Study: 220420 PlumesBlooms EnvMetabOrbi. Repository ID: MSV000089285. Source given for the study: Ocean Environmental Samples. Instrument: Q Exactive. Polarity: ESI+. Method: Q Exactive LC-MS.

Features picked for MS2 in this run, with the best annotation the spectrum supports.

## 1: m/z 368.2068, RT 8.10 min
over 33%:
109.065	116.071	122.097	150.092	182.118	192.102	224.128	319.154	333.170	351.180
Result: Fragment formulas: 351.180 C19H27O6+, 333.170 C19H25O5+, 319.154 C18H23O5+, 224.128 C12H18NO3+, 192.102 C11H14NO2+, 182.118 C10H16NO2+. Composition C19H30NO6+; not identified further. (p = 0.99)

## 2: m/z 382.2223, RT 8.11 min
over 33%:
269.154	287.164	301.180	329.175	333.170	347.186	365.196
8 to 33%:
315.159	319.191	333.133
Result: Peaks explained: 365.196 C20H29O6+, 347.186 C20H27O5+, 333.170 C19H25O5+, 287.164 C18H23O3+. C20H32NO6+; most likely C20H28O6 as [M+NH4]+. No structure assigned. (p = 0.99)

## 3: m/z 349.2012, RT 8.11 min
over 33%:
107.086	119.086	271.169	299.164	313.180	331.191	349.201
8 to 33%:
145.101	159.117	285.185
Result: Fragment formulas: 331.191 C20H27O4+, 313.180 C20H25O3+. Composition C20H29O5+; not identified further. (p = 1.00)

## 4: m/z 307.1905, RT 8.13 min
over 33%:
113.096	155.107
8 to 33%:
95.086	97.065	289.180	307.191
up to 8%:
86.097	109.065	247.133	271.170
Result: Peaks explained: 155.107 C9H15O2+, 113.096 C7H13O+. C18H27O4+; most likely C18H26O4 as [M+H]+. No structure assigned. (p = 0.74).
Ranked candidates for C18H26O4 [M+H]+: CC(=O)C=CC=C(C)C(=O)CC12OC1(C)CC(O)CC2(C)C 0.27 | CC(=O)C=CC=C(C)C(=O)CC12OC1(C)CCCC2(C)CO (in silico) 0.03 | not listed 0.70

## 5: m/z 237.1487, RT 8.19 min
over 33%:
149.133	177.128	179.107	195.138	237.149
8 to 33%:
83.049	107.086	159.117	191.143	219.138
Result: Main product ions: 195.138 C12H19O2+, 179.107 C11H15O2+. C14H21O3+; most likely C14H20O3 as [M+H]+. No structure assigned. (p = 0.78)

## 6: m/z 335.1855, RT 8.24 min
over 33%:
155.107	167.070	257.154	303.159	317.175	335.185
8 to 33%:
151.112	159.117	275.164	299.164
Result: Fragments: 317.175 C19H25O4+, 303.159 C18H23O4+, 257.154 C17H21O2+, 167.070 C9H11O3+. Composition C19H27O5+; not identified further. (p = 1.00)

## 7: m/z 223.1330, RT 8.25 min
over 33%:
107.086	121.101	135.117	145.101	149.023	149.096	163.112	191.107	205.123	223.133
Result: Main product ions: 163.112 C11H15O+, 107.086 C8H11+. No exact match. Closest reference: Eremofortin B, CC(C)=C1CC2(C)C(=CC1=O)C1OC1C(O)C2C ([M+H]+ 249.1485), shifted by -26.0157 (-C2H2). That gives C13H18O3 ([M+H]+). The link is tentative.

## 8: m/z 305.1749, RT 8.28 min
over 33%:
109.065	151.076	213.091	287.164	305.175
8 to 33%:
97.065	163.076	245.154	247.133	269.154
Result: Fragment formulas: 287.164 C18H23O3+, 151.076 C9H11O2+. Composition C18H25O4+; not identified further. (p = 0.99)

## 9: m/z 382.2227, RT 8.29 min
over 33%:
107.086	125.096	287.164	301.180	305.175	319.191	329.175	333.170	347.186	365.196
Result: Assigned ions: 365.196 C20H29O6+, 347.186 C20H27O5+. C20H32NO6+; most likely C20H28O6 as [M+NH4]+. No structure assigned. (p = 0.97)

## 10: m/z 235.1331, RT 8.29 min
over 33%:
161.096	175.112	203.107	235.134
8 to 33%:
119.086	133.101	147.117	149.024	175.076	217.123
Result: Main product ions: 203.107 C13H15O2+, 175.112 C12H15O+, 175.076 C11H11O2+, 161.096 C11H13O+, 147.117 C11H15+, 133.101 C10H13+. Composition C14H19O3+; not identified further. (p = 1.00)

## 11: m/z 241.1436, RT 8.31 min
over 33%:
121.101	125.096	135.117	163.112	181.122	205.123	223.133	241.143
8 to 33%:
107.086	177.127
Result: Fragment formulas: 205.123 C13H17O2+, 163.112 C11H15O+, 135.117 C10H15+, 121.101 C9H13+. C13H21O4+; most likely C13H20O4 as [M+H]+. No structure assigned. (p = 0.96)

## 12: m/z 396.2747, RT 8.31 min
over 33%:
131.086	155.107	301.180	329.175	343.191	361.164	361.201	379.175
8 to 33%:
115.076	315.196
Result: Fragments: 315.196 C20H27O3+, 301.180 C19H25O3+, 155.107 C9H15O2+, 131.086 C10H11+, 115.076 C6H11O2+. C22H38NO5+; most likely C22H34O5 as [M+NH4]+. No structure assigned. (p = 0.93)

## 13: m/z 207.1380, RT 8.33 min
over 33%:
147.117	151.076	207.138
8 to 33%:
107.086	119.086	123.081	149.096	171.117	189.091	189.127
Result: Assigned ions: 151.076 C9H11O2+, 147.117 C11H15+, 119.086 C9H11+. Composition C13H19O2+; not identified further. (p = 1.00)

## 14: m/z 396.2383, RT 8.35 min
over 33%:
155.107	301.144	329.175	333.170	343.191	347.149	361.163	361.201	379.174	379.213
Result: Assigned ions: 361.201 C21H29O5+, 155.107 C9H15O2+. C21H34NO6+; most likely C21H30O6 as [M+NH4]+. No structure assigned. (p = 0.96)

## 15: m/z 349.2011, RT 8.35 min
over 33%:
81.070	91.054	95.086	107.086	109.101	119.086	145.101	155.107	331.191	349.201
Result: Peaks explained: 331.191 C20H27O4+, 91.054 C7H7+. Composition C20H29O5+; not identified further. (p = 1.00)

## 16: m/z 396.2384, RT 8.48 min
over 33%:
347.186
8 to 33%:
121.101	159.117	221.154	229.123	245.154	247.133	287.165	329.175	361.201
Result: Assigned ions: 347.186 C20H27O5+, 221.154 C14H21O2+, 159.117 C12H15+. C21H34NO6+; most likely C21H30O6 as [M+NH4]+. No structure assigned. (p = 0.98)

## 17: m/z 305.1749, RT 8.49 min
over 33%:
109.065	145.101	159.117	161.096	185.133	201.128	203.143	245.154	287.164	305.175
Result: Assigned ions: 287.164 C18H23O3+, 245.154 C16H21O2+, 203.143 C14H19O+, 201.128 C14H17O+, 159.117 C12H15+, 109.065 C7H9O+. Level 3: related to the [M+H]+ ion of parthenolide, C=C1C(=O)OC2C1CCC(C)=CCCC1(C)OC21, with +C3H4O (+56.0262 Da). That gives C18H24O4 ([M+H]+). The formula is firmer than the structure.

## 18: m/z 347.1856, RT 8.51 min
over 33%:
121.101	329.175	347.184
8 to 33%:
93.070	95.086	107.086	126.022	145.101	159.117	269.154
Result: Main product ions: 329.175 C20H25O4+, 269.154 C18H21O2+, 159.117 C12H15+, 121.101 C9H13+, 107.086 C8H11+, 93.070 C7H9+. Composition C20H27O5+; not identified further. (p = 1.00)

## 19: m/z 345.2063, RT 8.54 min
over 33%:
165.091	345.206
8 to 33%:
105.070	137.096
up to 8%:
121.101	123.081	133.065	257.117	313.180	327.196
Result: Peaks explained: 165.091 C10H13O2+, 137.096 C9H13O+, 105.070 C8H9+. Composition C21H29O4+; not identified further. (p = 1.00)

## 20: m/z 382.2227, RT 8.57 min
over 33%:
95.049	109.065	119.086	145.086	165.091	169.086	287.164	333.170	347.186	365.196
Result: Fragment formulas: 365.196 C20H29O6+, 347.186 C20H27O5+, 169.086 C9H13O3+, 165.091 C10H13O2+, 145.086 C7H13O3+, 95.049 C6H7O+. C20H32NO6+; most likely C20H28O6 as [M+NH4]+. No structure assigned. (p = 0.97)

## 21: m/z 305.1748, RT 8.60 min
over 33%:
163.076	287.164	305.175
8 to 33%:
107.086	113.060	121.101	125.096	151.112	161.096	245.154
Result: Fragment formulas: 287.164 C18H23O3+, 245.154 C16H21O2+, 163.076 C10H11O2+, 125.096 C8H13O+, 113.060 C6H9O2+, 107.086 C8H11+. Composition C18H25O4+; not identified further. (p = 1.00)

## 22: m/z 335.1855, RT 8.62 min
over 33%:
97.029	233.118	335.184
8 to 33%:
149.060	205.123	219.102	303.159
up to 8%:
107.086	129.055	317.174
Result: Main product ions: 303.159 C18H23O4+, 233.118 C14H17O3+, 205.123 C13H17O2+, 97.029 C5H5O2+. Composition C19H27O5+; not identified further. (p = 1.00)

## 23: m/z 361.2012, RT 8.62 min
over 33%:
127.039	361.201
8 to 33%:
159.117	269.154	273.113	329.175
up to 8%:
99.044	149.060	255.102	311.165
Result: Peaks explained: 329.175 C20H25O4+, 273.113 C16H17O4+, 269.154 C18H21O2+, 127.039 C6H7O3+. Composition C21H29O5+; not identified further. (p = 0.98)

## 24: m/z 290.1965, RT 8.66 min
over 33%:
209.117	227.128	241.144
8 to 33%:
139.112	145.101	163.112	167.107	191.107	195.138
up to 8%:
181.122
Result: Assigned ions: 227.128 C12H19O4+, 209.117 C12H17O3+. Composition C14H28NO5+; not identified further. (p = 1.00)

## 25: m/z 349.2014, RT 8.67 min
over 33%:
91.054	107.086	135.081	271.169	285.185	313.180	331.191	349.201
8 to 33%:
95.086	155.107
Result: Peaks explained: 331.191 C20H27O4+, 313.180 C20H25O3+, 91.054 C7H7+. C20H29O5+; most likely C20H28O5 as [M+H]+. No structure assigned. (p = 0.92)

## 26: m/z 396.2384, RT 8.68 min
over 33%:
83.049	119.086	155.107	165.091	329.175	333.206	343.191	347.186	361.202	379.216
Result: Assigned ions: 361.202 C21H29O5+, 347.186 C20H27O5+, 329.175 C20H25O4+, 165.091 C10H13O2+. Composition C21H34NO6+; not identified further. (p = 1.00)

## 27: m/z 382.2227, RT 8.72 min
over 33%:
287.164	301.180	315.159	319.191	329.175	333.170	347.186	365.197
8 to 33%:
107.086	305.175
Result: Peaks explained: 365.197 C20H29O6+, 347.186 C20H27O5+. C20H32NO6+; most likely C20H28O6 as [M+NH4]+. No structure assigned. (p = 0.97)

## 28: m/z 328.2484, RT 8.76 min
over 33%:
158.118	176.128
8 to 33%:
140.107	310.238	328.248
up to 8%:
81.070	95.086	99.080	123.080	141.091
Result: Main product ions: 310.238 C18H32NO3+, 176.128 C8H18NO3+, 158.118 C8H16NO2+, 140.107 C8H14NO+, 123.080 C8H11O+. Level 3: C18H33NO4 | [M+H]+ | CC(C)CC1NC(=O)CCCCCCCC(C)OC(=O)CC1O or isomer

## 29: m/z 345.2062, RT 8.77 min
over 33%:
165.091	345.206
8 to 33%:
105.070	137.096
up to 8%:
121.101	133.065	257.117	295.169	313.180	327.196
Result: Peaks explained: 165.091 C10H13O2+, 137.096 C9H13O+, 105.070 C8H9+. Composition C21H29O4+; not identified further. (p = 1.00)

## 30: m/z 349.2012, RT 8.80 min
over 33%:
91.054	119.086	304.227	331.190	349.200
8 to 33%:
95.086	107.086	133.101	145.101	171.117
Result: Fragment formulas: 331.190 C20H27O4+, 145.101 C11H13+, 133.101 C10H13+, 119.086 C9H11+, 95.086 C7H11+, 91.054 C7H7+. C20H29O5+; most likely C20H28O5 as [M+H]+. No structure assigned. (p = 0.91)

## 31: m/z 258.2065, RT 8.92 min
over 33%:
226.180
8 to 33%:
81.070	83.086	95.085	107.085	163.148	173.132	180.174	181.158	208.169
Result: Main product ions: 226.180 C13H24NO2+, 208.169 C13H22NO+, 181.158 C12H21O+, 180.174 C12H22N+, 163.148 C12H19+, 81.070 C6H9+. Composition C14H28NO3+; not identified further. Class: Fatty Acyls. (p = 1.00)

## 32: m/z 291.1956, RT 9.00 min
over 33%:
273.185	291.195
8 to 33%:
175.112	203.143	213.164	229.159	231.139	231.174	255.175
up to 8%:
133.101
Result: Fragments: 273.185 C18H25O2+, 231.174 C16H23O+, 229.159 C16H21O+, 175.112 C12H15O+. C18H27O3+; most likely C18H26O3 as [M+H]+. No structure assigned. (p = 0.97)

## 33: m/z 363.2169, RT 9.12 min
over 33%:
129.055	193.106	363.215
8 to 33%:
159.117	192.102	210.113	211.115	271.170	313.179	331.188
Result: Assigned ions: 313.179 C20H25O3+, 271.170 C18H23O2+, 159.117 C12H15+, 129.055 C6H9O3+. Composition C21H31O5+; not identified further. (p = 0.91)

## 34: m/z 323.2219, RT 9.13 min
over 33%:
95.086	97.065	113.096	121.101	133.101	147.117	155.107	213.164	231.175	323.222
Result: Fragment formulas: 231.175 C16H23O+, 213.164 C16H21+, 155.107 C9H15O2+, 133.101 C10H13+. Composition C19H31O4+; not identified further. (p = 1.00)

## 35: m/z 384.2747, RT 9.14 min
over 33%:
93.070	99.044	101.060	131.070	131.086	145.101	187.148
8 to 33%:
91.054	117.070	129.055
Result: Assigned ions: 131.086 C10H11+, 131.070 C6H11O3+, 101.060 C5H9O2+, 99.044 C5H7O2+. Composition C21H38NO5+; not identified further. (p = 0.99)

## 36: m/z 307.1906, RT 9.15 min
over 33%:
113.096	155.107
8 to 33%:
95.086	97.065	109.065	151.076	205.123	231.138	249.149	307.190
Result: Fragments: 155.107 C9H15O2+, 113.096 C7H13O+, 97.065 C6H9O+. Composition C18H27O4+; not identified further. (p = 1.00)

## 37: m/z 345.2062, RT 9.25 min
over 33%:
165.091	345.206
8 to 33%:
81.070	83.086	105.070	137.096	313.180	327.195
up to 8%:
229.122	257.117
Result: Assigned ions: 165.091 C10H13O2+, 83.086 C6H11+. Composition C21H29O4+; not identified further. (p = 1.00)

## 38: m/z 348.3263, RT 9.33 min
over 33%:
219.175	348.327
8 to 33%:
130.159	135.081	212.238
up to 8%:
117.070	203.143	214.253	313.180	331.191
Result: Main product ions: 219.175 C15H23O+, 212.238 C14H30N+, 135.081 C9H11O+, 130.159 C8H20N+. Composition C23H42NO+; not identified further. (p = 0.97)
